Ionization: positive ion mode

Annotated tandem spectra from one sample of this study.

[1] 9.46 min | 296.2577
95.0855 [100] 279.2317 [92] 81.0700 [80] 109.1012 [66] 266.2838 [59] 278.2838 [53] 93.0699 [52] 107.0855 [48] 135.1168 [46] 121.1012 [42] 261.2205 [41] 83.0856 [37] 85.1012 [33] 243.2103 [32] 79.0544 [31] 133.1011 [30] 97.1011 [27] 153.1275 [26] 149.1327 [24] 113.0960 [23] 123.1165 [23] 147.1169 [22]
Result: The ion is C18H34NO2+. (p = 1.00).
Peak formulas, by exact mass: m/z 279.2317 C18H31O2+ (NH3 lost); m/z 261.2205 C18H29O+ (H2O + NH3 lost); m/z 243.2103 C18H27+ (2 H2O + NH3 lost); m/z 153.1275 C10H17O+ (C8H17NO lost); m/z 149.1327 C11H17+ (C7H17NO2 lost); m/z 147.1169 C11H15+ (C7H19NO2 lost); m/z 135.1168 C10H15+ (C8H19NO2 lost); m/z 133.1011 C10H13+ (C8H21NO2 lost); m/z 123.1165 C9H15+ (C9H19NO2 lost); m/z 121.1012 C9H13+ (C9H21NO2 lost); m/z 113.0960 C7H13O+ (C11H21NO lost); m/z 109.1012 C8H13+ (C10H21NO2 lost); m/z 107.0855 C8H11+ (C10H23NO2 lost); m/z 97.1011 C7H13+ (C11H21NO2 lost); m/z 95.0855 C7H11+; m/z 93.0699 C7H9+; m/z 85.1012 C6H13+; m/z 83.0856 C6H11+; m/z 81.0700 C6H9+; m/z 79.0544 C6H7+

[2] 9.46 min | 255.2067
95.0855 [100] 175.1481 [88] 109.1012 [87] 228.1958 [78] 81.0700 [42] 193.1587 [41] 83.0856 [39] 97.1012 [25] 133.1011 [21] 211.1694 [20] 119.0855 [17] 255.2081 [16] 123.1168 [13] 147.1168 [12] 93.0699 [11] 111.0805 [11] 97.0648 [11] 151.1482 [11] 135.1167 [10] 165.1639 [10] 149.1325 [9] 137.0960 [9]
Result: The ion is C14H27N2O2+. (p = 0.95).
Peak formulas, by exact mass: m/z 255.2081 C14H27N2O2+ (precursor); m/z 228.1958 C13H26NO2+ (HCN lost); m/z 211.1694 C13H23O2+ (CH4N2 lost); m/z 193.1587 C13H21O+ (CH6N2O lost); m/z 175.1481 C13H19+ (CH8N2O2 lost); m/z 165.1639 C12H21+ (C2H6N2O2 lost); m/z 151.1482 C11H19+ (C3H8N2O2 lost); m/z 149.1325 C11H17+ (C3H10N2O2 lost); m/z 147.1168 C11H15+ (C3H12N2O2 lost); m/z 137.0960 C9H13O+ (C5H14N2O lost); m/z 135.1167 C10H15+ (C4H12N2O2 lost); m/z 133.1011 C10H13+ (C4H14N2O2 lost); m/z 123.1168 C9H15+ (C5H12N2O2 lost); m/z 119.0855 C9H11+ (C5H16N2O2 lost); m/z 111.0805 C7H11O+ (C7H16N2O lost); m/z 109.1012 C8H13+ (C6H14N2O2 lost); m/z 97.1012 C7H13+ (C7H14N2O2 lost); m/z 97.0648 C6H9O+ (C8H18N2O lost); m/z 95.0855 C7H11+ (C7H16N2O2 lost); m/z 93.0699 C7H9+ (C7H18N2O2 lost); m/z 83.0856 C6H11+ (C8H16N2O2 lost); m/z 81.0700 C6H9+ (C8H18N2O2 lost)

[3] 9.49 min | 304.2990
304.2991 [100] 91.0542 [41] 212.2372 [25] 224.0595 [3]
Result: The ion is C21H38N+. (p = 1.00).
Peak formulas, by exact mass: m/z 304.2991 C21H38N+ (precursor); m/z 212.2372 C14H30N+ (C7H8 lost); m/z 91.0542 C7H7+

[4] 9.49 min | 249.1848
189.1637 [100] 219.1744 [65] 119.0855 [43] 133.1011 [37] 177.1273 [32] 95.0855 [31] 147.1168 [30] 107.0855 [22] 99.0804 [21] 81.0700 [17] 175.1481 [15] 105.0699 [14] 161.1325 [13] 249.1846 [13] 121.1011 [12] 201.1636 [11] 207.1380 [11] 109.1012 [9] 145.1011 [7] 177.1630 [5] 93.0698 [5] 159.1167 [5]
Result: The ion is C16H25O2+. (p = 1.00).
Peak formulas, by exact mass: m/z 249.1846 C16H25O2+ (precursor); m/z 219.1744 C15H23O+ (CH2O lost); m/z 207.1380 C13H19O2+ (C3H6 lost); m/z 201.1636 C15H21+ (CH4O2 lost); m/z 189.1637 C14H21+ (C2H4O2 lost); m/z 177.1630 C13H21+ (C3H4O2 lost); m/z 177.1273 C12H17O+ (C4H8O lost); m/z 175.1481 C13H19+ (C3H6O2 lost); m/z 161.1325 C12H17+ (C4H8O2 lost); m/z 159.1167 C12H15+ (C4H10O2 lost); m/z 147.1168 C11H15+ (C5H10O2 lost); m/z 145.1011 C11H13+ (C5H12O2 lost); m/z 133.1011 C10H13+ (C6H12O2 lost); m/z 121.1011 C9H13+ (C7H12O2 lost); m/z 119.0855 C9H11+ (C7H14O2 lost); m/z 109.1012 C8H13+ (C8H12O2 lost); m/z 107.0855 C8H11+ (C8H14O2 lost); m/z 105.0699 C8H9+ (C8H16O2 lost); m/z 99.0804 C6H11O+ (C10H14O lost); m/z 95.0855 C7H11+ (C9H14O2 lost); m/z 93.0698 C7H9+ (C9H16O2 lost); m/z 81.0700 C6H9+ (C10H16O2 lost)

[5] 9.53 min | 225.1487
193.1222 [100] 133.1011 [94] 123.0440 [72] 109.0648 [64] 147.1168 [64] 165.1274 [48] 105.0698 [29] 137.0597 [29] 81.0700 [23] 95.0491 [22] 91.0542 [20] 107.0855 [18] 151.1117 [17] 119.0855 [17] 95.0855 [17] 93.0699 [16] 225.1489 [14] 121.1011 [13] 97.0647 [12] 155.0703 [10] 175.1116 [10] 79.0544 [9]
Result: C13H21O3+; most likely C13H20O3 as [M+H]+. No structure assigned. (p = 1.00).
Peak formulas, by exact mass: m/z 225.1489 C13H21O3+ (precursor); m/z 193.1222 C12H17O2+ (CH4O lost); m/z 175.1116 C12H15O+ (CH6O2 lost); m/z 165.1274 C11H17O+ (C2H4O2 lost); m/z 155.0703 C8H11O3+ (C5H10 lost); m/z 151.1117 C10H15O+ (C3H6O2 lost); m/z 147.1168 C11H15+ (C2H6O3 lost); m/z 137.0597 C8H9O2+ (C5H12O lost); m/z 133.1011 C10H13+ (C3H8O3 lost); m/z 123.0440 C7H7O2+ (C6H14O lost); m/z 121.1011 C9H13+ (C4H8O3 lost); m/z 119.0855 C9H11+ (C4H10O3 lost); m/z 109.0648 C7H9O+ (C6H12O2 lost); m/z 107.0855 C8H11+ (C5H10O3 lost); m/z 105.0698 C8H9+ (C5H12O3 lost); m/z 97.0647 C6H9O+ (C7H12O2 lost); m/z 95.0855 C7H11+ (C6H10O3 lost); m/z 95.0491 C6H7O+ (C7H14O2 lost); m/z 93.0699 C7H9+ (C6H12O3 lost); m/z 91.0542 C7H7+ (C6H14O3 lost); m/z 81.0700 C6H9+ (C7H12O3 lost); m/z 79.0544 C6H7+ (C7H14O3 lost)

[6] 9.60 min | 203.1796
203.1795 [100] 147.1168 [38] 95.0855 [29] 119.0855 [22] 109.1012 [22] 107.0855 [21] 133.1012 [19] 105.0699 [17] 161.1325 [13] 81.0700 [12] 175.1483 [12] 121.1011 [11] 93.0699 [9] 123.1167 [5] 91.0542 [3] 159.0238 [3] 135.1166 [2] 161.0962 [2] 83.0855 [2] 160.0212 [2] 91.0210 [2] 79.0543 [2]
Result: The ion is C15H23+. (p = 1.00).
Peak formulas, by exact mass: m/z 203.1795 C15H23+ (precursor); m/z 175.1483 C13H19+ (C2H4 lost); m/z 161.1325 C12H17+ (C3H6 lost); m/z 147.1168 C11H15+ (C4H8 lost); m/z 135.1166 C10H15+ (C5H8 lost); m/z 133.1012 C10H13+ (C5H10 lost); m/z 123.1167 C9H15+ (C6H8 lost); m/z 121.1011 C9H13+ (C6H10 lost); m/z 119.0855 C9H11+ (C6H12 lost); m/z 109.1012 C8H13+ (C7H10 lost); m/z 107.0855 C8H11+ (C7H12 lost); m/z 105.0699 C8H9+ (C7H14 lost); m/z 95.0855 C7H11+ (C8H12 lost); m/z 93.0699 C7H9+ (C8H14 lost); m/z 91.0542 C7H7+ (C8H16 lost); m/z 83.0855 C6H11+ (C9H12 lost); m/z 81.0700 C6H9+ (C9H14 lost); m/z 79.0543 C6H7+ (C9H16 lost)

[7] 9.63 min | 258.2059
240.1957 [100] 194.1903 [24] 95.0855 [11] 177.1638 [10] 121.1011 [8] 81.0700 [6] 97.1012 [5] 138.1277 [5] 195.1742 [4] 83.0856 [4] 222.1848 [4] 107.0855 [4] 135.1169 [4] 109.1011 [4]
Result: C14H28NO3+; most likely C14H27NO3 as [M+H]+. No structure assigned. (p = 1.00).
Peak formulas, by exact mass: m/z 240.1957 C14H26NO2+ (H2O lost); m/z 222.1848 C14H24NO+ (2 H2O lost); m/z 195.1742 C13H23O+ (CH5NO2 lost); m/z 194.1903 C13H24N+ (CH2O2 + H2O lost); m/z 177.1638 C13H21+ (CH7NO3 lost); m/z 138.1277 C9H16N+ (C5H12O3 lost); m/z 135.1169 C10H15+ (C4H13NO3 lost); m/z 121.1011 C9H13+ (C5H15NO3 lost); m/z 109.1011 C8H13+ (C6H15NO3 lost); m/z 107.0855 C8H11+ (C6H17NO3 lost); m/z 97.1012 C7H13+ (C7H15NO3 lost); m/z 95.0855 C7H11+ (C7H17NO3 lost); m/z 83.0856 C6H11+ (C8H17NO3 lost); m/z 81.0700 C6H9+ (C8H19NO3 lost)
Possible structures for C14H27NO3 [M+H]+ (probability): 0.12 14-amino-14-oxotetradecanoic acid, NC(=O)CCCCCCCCCCCCC(=O)O (in silico); 0.06 14-amino-7-oxotetradecanoic acid, NCCCCCCCC(=O)CCCCCC(=O)O; 0.82 something else

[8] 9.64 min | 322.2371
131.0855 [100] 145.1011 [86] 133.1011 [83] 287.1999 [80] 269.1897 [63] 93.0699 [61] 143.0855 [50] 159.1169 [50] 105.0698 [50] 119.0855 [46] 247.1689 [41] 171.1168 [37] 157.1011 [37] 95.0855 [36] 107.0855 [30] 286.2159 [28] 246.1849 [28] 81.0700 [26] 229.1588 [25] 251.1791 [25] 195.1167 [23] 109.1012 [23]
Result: The ion is C19H32NO3+. (p = 0.99).
Peak formulas, by exact mass: m/z 287.1999 C19H27O2+ (H2O + NH3 lost); m/z 286.2159 C19H28NO+ (2 H2O lost); m/z 269.1897 C19H25O+ (2 H2O + NH3 lost); m/z 251.1791 C19H23+ (H9NO3 lost); m/z 247.1689 C16H23O2+ (C3H9NO lost); m/z 246.1849 C16H24NO+ (C3H8O2 lost); m/z 229.1588 C16H21O+ (C3H11NO2 lost); m/z 171.1168 C13H15+ (C6H17NO3 lost); m/z 159.1169 C12H15+ (C7H17NO3 lost); m/z 157.1011 C12H13+ (C7H19NO3 lost); m/z 145.1011 C11H13+ (C8H19NO3 lost); m/z 143.0855 C11H11+ (C8H21NO3 lost); m/z 133.1011 C10H13+ (C9H19NO3 lost); m/z 131.0855 C10H11+ (C9H21NO3 lost); m/z 119.0855 C9H11+; m/z 109.1012 C8H13+; m/z 107.0855 C8H11+; m/z 105.0698 C8H9+; m/z 95.0855 C7H11+; m/z 93.0699 C7H9+; m/z 81.0700 C6H9+

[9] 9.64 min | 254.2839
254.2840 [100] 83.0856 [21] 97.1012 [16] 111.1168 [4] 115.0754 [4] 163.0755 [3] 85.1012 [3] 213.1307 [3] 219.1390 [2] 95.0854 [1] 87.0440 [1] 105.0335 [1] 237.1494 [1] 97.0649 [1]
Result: The ion is C17H36N+. (p = 1.00).
Peak formulas, by exact mass: m/z 254.2840 C17H36N+ (precursor); m/z 111.1168 C8H15+ (C9H21N lost); m/z 97.1012 C7H13+ (C10H23N lost); m/z 95.0854 C7H11+ (C10H25N lost); m/z 85.1012 C6H13+ (C11H23N lost); m/z 83.0856 C6H11+ (C11H25N lost)

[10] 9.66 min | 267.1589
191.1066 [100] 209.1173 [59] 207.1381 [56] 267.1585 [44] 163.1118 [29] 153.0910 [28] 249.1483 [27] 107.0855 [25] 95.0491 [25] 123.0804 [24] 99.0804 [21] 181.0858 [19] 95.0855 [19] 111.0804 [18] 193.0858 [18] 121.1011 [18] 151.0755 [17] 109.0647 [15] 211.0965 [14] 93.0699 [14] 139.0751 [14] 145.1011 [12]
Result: The ion is C15H23O4+. (p = 1.00).
Peak formulas, by exact mass: m/z 267.1585 C15H23O4+ (precursor); m/z 249.1483 C15H21O3+ (H2O lost); m/z 211.0965 C11H15O4+ (C4H8 lost); m/z 209.1173 C12H17O3+ (C3H6O lost); m/z 207.1381 C13H19O2+ (C2H4O2 lost); m/z 193.0858 C11H13O3+ (C4H10O lost); m/z 191.1066 C12H15O2+ (C3H8O2 lost); m/z 181.0858 C10H13O3+ (C5H10O lost); m/z 163.1118 C11H15O+ (C4H8O3 lost); m/z 153.0910 C9H13O2+ (C6H10O2 lost); m/z 151.0755 C9H11O2+ (C6H12O2 lost); m/z 145.1011 C11H13+ (C4H10O4 lost); m/z 139.0751 C8H11O2+ (C7H12O2 lost); m/z 123.0804 C8H11O+ (C7H12O3 lost); m/z 121.1011 C9H13+ (C6H10O4 lost); m/z 111.0804 C7H11O+ (C8H12O3 lost); m/z 109.0647 C7H9O+ (C8H14O3 lost); m/z 107.0855 C8H11+ (C7H12O4 lost); m/z 99.0804 C6H11O+ (C9H12O3 lost); m/z 95.0855 C7H11+ (C8H12O4 lost); m/z 95.0491 C6H7O+ (C9H16O3 lost); m/z 93.0699 C7H9+ (C8H14O4 lost)

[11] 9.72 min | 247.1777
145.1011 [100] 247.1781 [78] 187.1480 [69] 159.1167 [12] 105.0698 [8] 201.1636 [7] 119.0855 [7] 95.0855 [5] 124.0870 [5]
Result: The ion is C13H24N2NaO+. This ion alone may not settle the call. (p = 0.97).
Peak formulas, by exact mass: m/z 247.1781 C13H24N2NaO+ (precursor); m/z 159.1167 C12H15+ (CH9N2NaO lost); m/z 145.1011 C11H13+ (C2H11N2NaO lost); m/z 119.0855 C9H11+ (C4H13N2NaO lost); m/z 105.0698 C8H9+ (C5H15N2NaO lost); m/z 95.0855 C7H11+ (C6H13N2NaO lost)

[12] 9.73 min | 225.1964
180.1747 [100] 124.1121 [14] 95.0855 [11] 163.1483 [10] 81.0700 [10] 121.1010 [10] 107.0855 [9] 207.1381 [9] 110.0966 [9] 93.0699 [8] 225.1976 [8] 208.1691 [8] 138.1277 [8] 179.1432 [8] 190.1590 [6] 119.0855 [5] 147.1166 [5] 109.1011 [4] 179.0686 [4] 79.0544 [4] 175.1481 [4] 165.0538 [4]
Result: C13H25N2O+; most likely C13H24N2O as [M+H]+. No structure assigned. (p = 0.71).
Peak formulas, by exact mass: m/z 225.1976 C13H25N2O+ (precursor); m/z 208.1691 C13H22NO+ (NH3 lost); m/z 190.1590 C13H20N+ (H2O + NH3 lost); m/z 180.1747 C12H22N+ (CH3NO lost); m/z 179.1432 C12H19O+ (CH6N2 lost); m/z 163.1483 C12H19+ (CH6N2O lost); m/z 147.1166 C11H15+ (C2H10N2O lost); m/z 138.1277 C9H16N+ (C4H9NO lost); m/z 124.1121 C8H14N+ (C5H11NO lost); m/z 121.1010 C9H13+ (C4H12N2O lost); m/z 119.0855 C9H11+ (C4H14N2O lost); m/z 110.0966 C7H12N+ (C6H13NO lost); m/z 109.1011 C8H13+ (C5H12N2O lost); m/z 107.0855 C8H11+ (C5H14N2O lost); m/z 95.0855 C7H11+ (C6H14N2O lost); m/z 93.0699 C7H9+ (C6H16N2O lost); m/z 81.0700 C6H9+ (C7H16N2O lost); m/z 79.0544 C6H7+ (C7H18N2O lost)

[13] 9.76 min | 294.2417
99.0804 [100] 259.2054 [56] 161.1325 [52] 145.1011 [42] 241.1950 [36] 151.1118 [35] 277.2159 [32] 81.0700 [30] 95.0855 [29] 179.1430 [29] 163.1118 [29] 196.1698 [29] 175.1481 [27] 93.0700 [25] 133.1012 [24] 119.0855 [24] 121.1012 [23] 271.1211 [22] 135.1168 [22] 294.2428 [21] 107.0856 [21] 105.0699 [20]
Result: The ion is C18H32NO2+. (p = 0.99).
Peak formulas, by exact mass: m/z 294.2428 C18H32NO2+ (precursor); m/z 277.2159 C18H29O2+ (NH3 lost); m/z 259.2054 C18H27O+ (H2O + NH3 lost); m/z 241.1950 C18H25+ (2 H2O + NH3 lost); m/z 196.1698 C12H22NO+ (C6H10O lost); m/z 179.1430 C12H19O+ (C6H13NO lost); m/z 175.1481 C13H19+ (C5H13NO2 lost); m/z 163.1118 C11H15O+ (C7H17NO lost); m/z 161.1325 C12H17+ (C6H15NO2 lost); m/z 151.1118 C10H15O+ (C8H17NO lost); m/z 145.1011 C11H13+ (C7H19NO2 lost); m/z 135.1168 C10H15+ (C8H17NO2 lost); m/z 133.1012 C10H13+ (C8H19NO2 lost); m/z 121.1012 C9H13+ (C9H19NO2 lost); m/z 119.0855 C9H11+ (C9H21NO2 lost); m/z 107.0856 C8H11+ (C10H21NO2 lost); m/z 105.0699 C8H9+ (C10H23NO2 lost); m/z 99.0804 C6H11O+ (C12H21NO lost); m/z 95.0855 C7H11+ (C11H21NO2 lost); m/z 93.0700 C7H9+; m/z 81.0700 C6H9+

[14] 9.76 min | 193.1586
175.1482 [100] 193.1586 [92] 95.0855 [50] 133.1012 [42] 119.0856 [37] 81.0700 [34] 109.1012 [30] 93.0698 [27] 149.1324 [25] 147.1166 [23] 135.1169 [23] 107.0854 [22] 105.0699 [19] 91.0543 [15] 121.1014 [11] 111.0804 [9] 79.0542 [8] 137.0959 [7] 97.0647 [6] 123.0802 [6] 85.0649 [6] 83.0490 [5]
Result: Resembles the [M+H-2H2O]+ spectrum of 12-Hydroxy lauric acid (O=C(O)CCCCCCCCCCCO, m/z 181.1587); the precursor differs by +C. Ion formula C13H21O+. The formula is firmer than the structure.
Peak formulas, by exact mass: m/z 193.1586 C13H21O+ (precursor); m/z 175.1482 C13H19+ (H2O lost); m/z 149.1324 C11H17+ (C2H4O lost); m/z 147.1166 C11H15+ (C2H6O lost); m/z 137.0959 C9H13O+ (C4H8 lost); m/z 135.1169 C10H15+ (C3H6O lost); m/z 133.1012 C10H13+ (C3H8O lost); m/z 123.0802 C8H11O+ (C5H10 lost); m/z 121.1014 C9H13+ (C4H8O lost); m/z 119.0856 C9H11+ (C4H10O lost); m/z 111.0804 C7H11O+ (C6H10 lost); m/z 109.1012 C8H13+ (C5H8O lost); m/z 107.0854 C8H11+ (C5H10O lost); m/z 105.0699 C8H9+ (C5H12O lost); m/z 97.0647 C6H9O+ (C7H12 lost); m/z 95.0855 C7H11+ (C6H10O lost); m/z 93.0698 C7H9+ (C6H12O lost); m/z 91.0543 C7H7+ (C6H14O lost); m/z 85.0649 C5H9O+ (C8H12 lost); m/z 83.0490 C5H7O+ (C8H14 lost); m/z 81.0700 C6H9+ (C7H12O lost); m/z 79.0542 C6H7+ (C7H14O lost)

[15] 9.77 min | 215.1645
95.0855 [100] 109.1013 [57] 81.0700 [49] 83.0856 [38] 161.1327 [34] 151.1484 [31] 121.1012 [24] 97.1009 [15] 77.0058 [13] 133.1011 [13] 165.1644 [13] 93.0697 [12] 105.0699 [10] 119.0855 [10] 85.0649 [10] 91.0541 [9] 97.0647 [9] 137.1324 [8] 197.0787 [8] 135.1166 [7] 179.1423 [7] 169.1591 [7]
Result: Level 3: related to the [M+H]+ ion of 3-Hydroxydecanoic acid, CCCCCCCC(O)CC(=O)O, with +C2H2 (+26.0157 Da). Ion C12H23O3+, neutral C12H22O3. Treat the relationship as a lead only.
Peak formulas, by exact mass: m/z 179.1423 C12H19O+ (2 H2O lost); m/z 161.1327 C12H17+ (3 H2O lost); m/z 137.1324 C10H17+ (C2H6O3 lost); m/z 135.1166 C10H15+ (C2H8O3 lost); m/z 133.1011 C10H13+ (C2H10O3 lost); m/z 121.1012 C9H13+ (C3H10O3 lost); m/z 119.0855 C9H11+ (C3H12O3 lost); m/z 109.1013 C8H13+ (C4H10O3 lost); m/z 105.0699 C8H9+ (C4H14O3 lost); m/z 97.1009 C7H13+ (C5H10O3 lost); m/z 97.0647 C6H9O+ (C6H14O2 lost); m/z 95.0855 C7H11+ (C5H12O3 lost); m/z 93.0697 C7H9+ (C5H14O3 lost); m/z 91.0541 C7H7+ (C5H16O3 lost); m/z 85.0649 C5H9O+ (C7H14O2 lost); m/z 83.0856 C6H11+ (C6H12O3 lost); m/z 81.0700 C6H9+ (C6H14O3 lost)

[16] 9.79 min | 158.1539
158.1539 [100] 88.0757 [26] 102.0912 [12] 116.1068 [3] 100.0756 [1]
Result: C9H20NO+; most likely C9H19NO as [M+H]+. No structure assigned. (p = 1.00).
Peak formulas, by exact mass: m/z 158.1539 C9H20NO+ (precursor); m/z 116.1068 C6H14NO+ (C3H6 lost); m/z 102.0912 C5H12NO+ (C4H8 lost); m/z 100.0756 C5H10NO+ (C4H10 lost); m/z 88.0757 C4H10NO+ (C5H10 lost)
Possible structures for C9H19NO [M+H]+ (probability): 0.30 Nonanamide, CCCCCCCCC(N)=O; 0.70 something else

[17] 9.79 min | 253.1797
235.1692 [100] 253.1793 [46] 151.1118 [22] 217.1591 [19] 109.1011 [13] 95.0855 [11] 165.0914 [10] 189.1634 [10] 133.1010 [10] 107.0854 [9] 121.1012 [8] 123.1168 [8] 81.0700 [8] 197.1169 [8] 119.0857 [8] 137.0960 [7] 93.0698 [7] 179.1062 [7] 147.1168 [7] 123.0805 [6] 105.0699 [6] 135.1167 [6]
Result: C15H25O3+; most likely C15H24O3 as [M+H]+. No structure assigned. (p = 0.95).
Peak formulas, by exact mass: m/z 253.1793 C15H25O3+ (precursor); m/z 235.1692 C15H23O2+ (H2O lost); m/z 217.1591 C15H21O+ (2 H2O lost); m/z 197.1169 C11H17O3+ (C4H8 lost); m/z 189.1634 C14H21+ (CH2O2 + H2O lost); m/z 179.1062 C11H15O2+ (C4H10O lost); m/z 165.0914 C10H13O2+ (C5H12O lost); m/z 151.1118 C10H15O+ (C5H10O2 lost); m/z 147.1168 C11H15+ (C4H10O3 lost); m/z 137.0960 C9H13O+ (C6H12O2 lost); m/z 135.1167 C10H15+ (C5H10O3 lost); m/z 133.1010 C10H13+ (C5H12O3 lost); m/z 123.1168 C9H15+ (C6H10O3 lost); m/z 123.0805 C8H11O+ (C7H14O2 lost); m/z 121.1012 C9H13+ (C6H12O3 lost); m/z 119.0857 C9H11+ (C6H14O3 lost); m/z 109.1011 C8H13+ (C7H12O3 lost); m/z 107.0854 C8H11+ (C7H14O3 lost); m/z 105.0699 C8H9+ (C7H16O3 lost); m/z 95.0855 C7H11+ (C8H14O3 lost); m/z 93.0698 C7H9+ (C8H16O3 lost); m/z 81.0700 C6H9+ (C9H16O3 lost)
Possible structures for C15H24O3 [M+H]+ (probability): 0.08 9-(3,5-dimethylfuran-2-yl)-nonanoic acid, Cc1cc(C)c(CCCCCCCCC(=O)O)o1; 0.04 3-Methyl-5-propyl-2-furanheptanoic acid, CCCc1cc(C)c(CCCCCCC(=O)O)o1; 0.88 something else

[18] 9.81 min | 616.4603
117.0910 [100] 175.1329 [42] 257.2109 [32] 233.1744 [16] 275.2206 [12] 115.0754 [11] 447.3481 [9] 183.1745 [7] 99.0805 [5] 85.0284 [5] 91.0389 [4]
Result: [M+NH4]+ of C30H62O11: PPG (10), CC(O)COC(C)COC(C)COC(C)COC(C)COC(C)COC(C)COC(C)COC(C)COC(C)CO, or an isomer much like it. Class: Organooxygen compounds. (p = 0.90).
Peak formulas, by exact mass: m/z 275.2206 C15H31O4+; m/z 257.2109 C15H29O3+; m/z 233.1744 C12H25O4+; m/z 183.1745 C12H23O+; m/z 175.1329 C9H19O3+; m/z 117.0910 C6H13O2+; m/z 115.0754 C6H11O2+; m/z 99.0805 C6H11O+; m/z 91.0389 C3H7O3+; m/z 85.0284 C4H5O2+
Possible structures for C30H62O11 [M+NH4]+ (probability): 0.46 PPG (10), CC(O)COC(C)COC(C)COC(C)COC(C)COC(C)COC(C)COC(C)COC(C)COC(C)CO; 0.10 CC(O)COC(C)COC(C)COC(C)COC(C)COCC(C)OCC(C)OCC(C)OCC(C)OCC(C)O; 0.44 something else

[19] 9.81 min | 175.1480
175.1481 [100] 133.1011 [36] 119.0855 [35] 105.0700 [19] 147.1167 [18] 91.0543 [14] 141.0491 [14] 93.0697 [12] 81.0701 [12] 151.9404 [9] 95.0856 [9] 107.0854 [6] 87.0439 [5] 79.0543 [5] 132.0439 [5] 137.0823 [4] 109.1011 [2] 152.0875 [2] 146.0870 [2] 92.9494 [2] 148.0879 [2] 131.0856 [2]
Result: The ion is C13H19+. (p = 1.00).
Peak formulas, by exact mass: m/z 175.1481 C13H19+ (precursor); m/z 147.1167 C11H15+ (C2H4 lost); m/z 133.1011 C10H13+ (C3H6 lost); m/z 131.0856 C10H11+ (C3H8 lost); m/z 119.0855 C9H11+ (C4H8 lost); m/z 109.1011 C8H13+ (C5H6 lost); m/z 107.0854 C8H11+ (C5H8 lost); m/z 105.0700 C8H9+ (C5H10 lost); m/z 95.0856 C7H11+ (C6H8 lost); m/z 93.0697 C7H9+ (C6H10 lost); m/z 91.0543 C7H7+ (C6H12 lost); m/z 81.0701 C6H9+ (C7H10 lost); m/z 79.0543 C6H7+ (C7H12 lost)
Possible structures for C13H20O [M+H-H2O]+ (probability): 0.12 2,5,5-trimethyl-1,3,6,7-tetrahydronaphthalen-2-ol, CC1(O)CC=C2C(=CCCC2(C)C)C1; 0.03 CC1=CC2=CC(O)CC(C)(C)C2CC1 (in silico); 0.85 something else

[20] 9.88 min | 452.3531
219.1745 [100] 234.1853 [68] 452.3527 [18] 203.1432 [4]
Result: The ion is C30H46NO2+. (p = 0.96).
Peak formulas, by exact mass: m/z 452.3527 C30H46NO2+ (precursor); m/z 234.1853 C15H24NO+; m/z 219.1745 C15H23O+; m/z 203.1432 C14H19O+

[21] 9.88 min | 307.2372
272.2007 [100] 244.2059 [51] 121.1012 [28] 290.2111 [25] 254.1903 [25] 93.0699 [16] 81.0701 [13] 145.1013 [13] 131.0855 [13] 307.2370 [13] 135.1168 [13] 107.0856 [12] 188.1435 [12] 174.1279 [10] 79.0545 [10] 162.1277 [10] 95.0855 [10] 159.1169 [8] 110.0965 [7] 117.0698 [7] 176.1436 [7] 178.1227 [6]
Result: The ion is C18H31N2O2+. (p = 0.99).
Peak formulas, by exact mass: m/z 307.2370 C18H31N2O2+ (precursor); m/z 290.2111 C18H28NO2+ (NH3 lost); m/z 272.2007 C18H26NO+ (H2O + NH3 lost); m/z 254.1903 C18H24N+ (2 H2O + NH3 lost); m/z 244.2059 C17H26N+ (CH5NO2 lost); m/z 188.1435 C13H18N+ (C5H13NO2 lost); m/z 178.1227 C11H16NO+ (C7H15NO lost); m/z 176.1436 C12H18N+ (C6H13NO2 lost); m/z 174.1279 C12H16N+ (C6H15NO2 lost); m/z 162.1277 C11H16N+ (C7H15NO2 lost); m/z 159.1169 C12H15+ (C6H16N2O2 lost); m/z 145.1013 C11H13+ (C7H18N2O2 lost); m/z 135.1168 C10H15+ (C8H16N2O2 lost); m/z 131.0855 C10H11+ (C8H20N2O2 lost); m/z 121.1012 C9H13+ (C9H18N2O2 lost); m/z 117.0698 C9H9+ (C9H22N2O2 lost); m/z 110.0965 C7H12N+ (C11H19NO2 lost); m/z 107.0856 C8H11+; m/z 95.0855 C7H11+; m/z 93.0699 C7H9+; m/z 81.0701 C6H9+; m/z 79.0545 C6H7+

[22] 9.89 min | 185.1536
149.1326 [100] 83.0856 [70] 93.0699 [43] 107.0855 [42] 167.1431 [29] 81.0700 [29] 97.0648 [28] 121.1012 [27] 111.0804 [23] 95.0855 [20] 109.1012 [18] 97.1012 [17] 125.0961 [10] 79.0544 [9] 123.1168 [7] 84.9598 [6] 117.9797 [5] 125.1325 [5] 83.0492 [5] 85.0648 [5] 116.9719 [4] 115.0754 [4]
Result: delta-Undecalactone, C11H20O2, [M+H]+, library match (level 2). SMILES CCCCCCC1CCCC(=O)O1 Alternative with the same formula: gamma-Undecalactone (CCCCCCCC1CCC(=O)O1).
Peak formulas, by exact mass: m/z 167.1431 C11H19O+ (H2O lost); m/z 149.1326 C11H17+ (2 H2O lost); m/z 125.0961 C8H13O+ (C3H8O lost); m/z 123.1168 C9H15+ (C2H6O2 lost); m/z 121.1012 C9H13+ (C2H8O2 lost); m/z 111.0804 C7H11O+ (C4H10O lost); m/z 109.1012 C8H13+ (C3H8O2 lost); m/z 107.0855 C8H11+ (C3H10O2 lost); m/z 97.0648 C6H9O+ (C5H12O lost); m/z 95.0855 C7H11+ (C4H10O2 lost); m/z 93.0699 C7H9+ (C4H12O2 lost); m/z 83.0856 C6H11+ (C5H10O2 lost); m/z 81.0700 C6H9+ (C5H12O2 lost)

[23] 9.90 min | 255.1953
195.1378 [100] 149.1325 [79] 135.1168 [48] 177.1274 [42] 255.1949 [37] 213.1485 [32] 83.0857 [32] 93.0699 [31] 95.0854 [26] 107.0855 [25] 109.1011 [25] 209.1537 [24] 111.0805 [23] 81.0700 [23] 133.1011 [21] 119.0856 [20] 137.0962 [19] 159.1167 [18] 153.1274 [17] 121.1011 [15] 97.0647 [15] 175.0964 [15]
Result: The ion is C15H27O3+. (p = 1.00).
Peak formulas, by exact mass: m/z 255.1949 C15H27O3+ (precursor); m/z 213.1485 C12H21O3+ (C3H6 lost); m/z 209.1537 C13H21O2+ (C2H6O lost); m/z 195.1378 C12H19O2+ (C3H8O lost); m/z 177.1274 C12H17O+ (C3H10O2 lost); m/z 159.1167 C12H15+ (C3H12O3 lost); m/z 153.1274 C10H17O+ (C5H10O2 lost); m/z 149.1325 C11H17+ (C4H10O3 lost); m/z 137.0962 C9H13O+ (C6H14O2 lost); m/z 135.1168 C10H15+ (C5H12O3 lost); m/z 133.1011 C10H13+ (C5H14O3 lost); m/z 121.1011 C9H13+ (C6H14O3 lost); m/z 119.0856 C9H11+ (C6H16O3 lost); m/z 111.0805 C7H11O+ (C8H16O2 lost); m/z 109.1011 C8H13+ (C7H14O3 lost); m/z 107.0855 C8H11+ (C7H16O3 lost); m/z 97.0647 C6H9O+ (C9H18O2 lost); m/z 95.0854 C7H11+ (C8H16O3 lost); m/z 93.0699 C7H9+ (C8H18O3 lost); m/z 83.0857 C6H11+ (C9H16O3 lost); m/z 81.0700 C6H9+ (C9H18O3 lost)

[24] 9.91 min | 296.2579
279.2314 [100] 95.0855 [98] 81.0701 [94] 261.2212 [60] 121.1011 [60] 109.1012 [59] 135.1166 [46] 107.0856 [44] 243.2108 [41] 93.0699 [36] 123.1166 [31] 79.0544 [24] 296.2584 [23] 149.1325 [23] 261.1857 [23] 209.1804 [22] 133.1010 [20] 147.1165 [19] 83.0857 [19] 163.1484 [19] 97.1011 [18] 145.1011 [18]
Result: The ion is C18H34NO2+. (p = 1.00).
Peak formulas, by exact mass: m/z 296.2584 C18H34NO2+ (precursor); m/z 279.2314 C18H31O2+ (NH3 lost); m/z 261.2212 C18H29O+ (H2O + NH3 lost); m/z 243.2108 C18H27+ (2 H2O + NH3 lost); m/z 163.1484 C12H19+ (C6H15NO2 lost); m/z 149.1325 C11H17+ (C7H17NO2 lost); m/z 147.1165 C11H15+ (C7H19NO2 lost); m/z 145.1011 C11H13+ (C7H21NO2 lost); m/z 135.1166 C10H15+ (C8H19NO2 lost); m/z 133.1010 C10H13+ (C8H21NO2 lost); m/z 123.1166 C9H15+ (C9H19NO2 lost); m/z 121.1011 C9H13+ (C9H21NO2 lost); m/z 109.1012 C8H13+ (C10H21NO2 lost); m/z 107.0856 C8H11+ (C10H23NO2 lost); m/z 97.1011 C7H13+ (C11H21NO2 lost); m/z 95.0855 C7H11+; m/z 93.0699 C7H9+; m/z 83.0857 C6H11+; m/z 81.0701 C6H9+; m/z 79.0544 C6H7+

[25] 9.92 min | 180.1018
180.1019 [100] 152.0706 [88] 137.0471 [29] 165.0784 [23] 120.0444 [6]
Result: C10H14NO2+; most likely C10H13NO2 as [M+H]+. No structure assigned. (p = 1.00).
Peak formulas, by exact mass: m/z 180.1019 C10H14NO2+ (precursor); m/z 165.0784 C9H11NO2+•; m/z 152.0706 C8H10NO2+ (C2H4 lost); m/z 137.0471 C7H7NO2+•; m/z 120.0444 C7H6NO+ (C3H8O lost)
Possible structures for C10H13NO2 [M+H]+ (probability): 0.46 ethyl 4-(methylamino)benzoate, CCOC(=O)c1ccc(NC)cc1; 0.54 something else
